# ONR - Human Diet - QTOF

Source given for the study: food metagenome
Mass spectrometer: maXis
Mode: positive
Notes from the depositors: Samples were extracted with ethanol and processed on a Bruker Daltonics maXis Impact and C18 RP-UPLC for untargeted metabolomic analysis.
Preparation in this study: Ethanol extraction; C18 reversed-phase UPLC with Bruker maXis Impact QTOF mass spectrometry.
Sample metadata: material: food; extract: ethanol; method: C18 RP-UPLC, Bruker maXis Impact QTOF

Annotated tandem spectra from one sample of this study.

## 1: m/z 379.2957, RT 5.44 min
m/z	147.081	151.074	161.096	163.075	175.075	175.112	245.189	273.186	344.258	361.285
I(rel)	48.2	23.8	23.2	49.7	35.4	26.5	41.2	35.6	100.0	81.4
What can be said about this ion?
Ion formula probably C22H39N2O3+. (p = 0.54).
Assigned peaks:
  147.081 = C10H11O+
  151.074 = C9H11O2+
  161.096 = C11H13O+
  163.075 = C10H11O2+
  175.075 = C11H11O2+
  175.112 = C12H15O+
  245.189 = C17H25O+
  344.258 = C22H34NO2+ (loss of H2O + NH3)
  361.285 = C22H37N2O2+ (loss of H2O)

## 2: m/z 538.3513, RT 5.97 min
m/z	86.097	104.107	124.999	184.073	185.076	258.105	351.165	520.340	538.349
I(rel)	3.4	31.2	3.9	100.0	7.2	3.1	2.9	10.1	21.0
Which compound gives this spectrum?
[M+H]+ of LPC 18:1;O, C26H52NO8P. (p = 0.90).
Assigned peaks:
  104.107 = C5H14NO+
  184.073 = C5H15NO4P+
  520.340 = C26H51NO7P+ (loss of H2O)
  538.349 = precursor

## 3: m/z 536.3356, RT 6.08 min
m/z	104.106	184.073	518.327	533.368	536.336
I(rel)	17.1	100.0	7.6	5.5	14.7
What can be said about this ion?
Likely formula C26H50NO8P ([M+H]+, ion C26H51NO8P+). Class: Glycerophospholipids. (p = 0.98).
Assigned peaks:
  104.106 = C5H14NO+
  184.073 = C5H15NO4P+
  536.336 = precursor

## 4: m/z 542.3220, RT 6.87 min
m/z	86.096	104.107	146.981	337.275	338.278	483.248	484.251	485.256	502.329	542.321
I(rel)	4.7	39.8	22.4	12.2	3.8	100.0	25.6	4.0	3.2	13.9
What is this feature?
Ion formula C26H50NNaO7P+; adduct and structure open. Class: Glycerophospholipids. (p = 0.99).
Assigned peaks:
  86.096 = C5H12N+
  104.107 = C5H14NO+
  146.981 = C2H5NaO4P+
  483.248 = C23H41NaO7P+ (loss of C3H9N)
  542.321 = precursor

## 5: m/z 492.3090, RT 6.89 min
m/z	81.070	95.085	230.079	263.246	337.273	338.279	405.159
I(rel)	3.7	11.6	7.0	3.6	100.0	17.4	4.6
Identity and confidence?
Ion formula C24H47NO7P+; adduct and structure open. Class: Glycerophospholipids. (p = 0.98).
Assigned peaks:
  95.085 = C7H11+
  230.079 = C6H17NO6P+
  337.273 = C21H37O3+
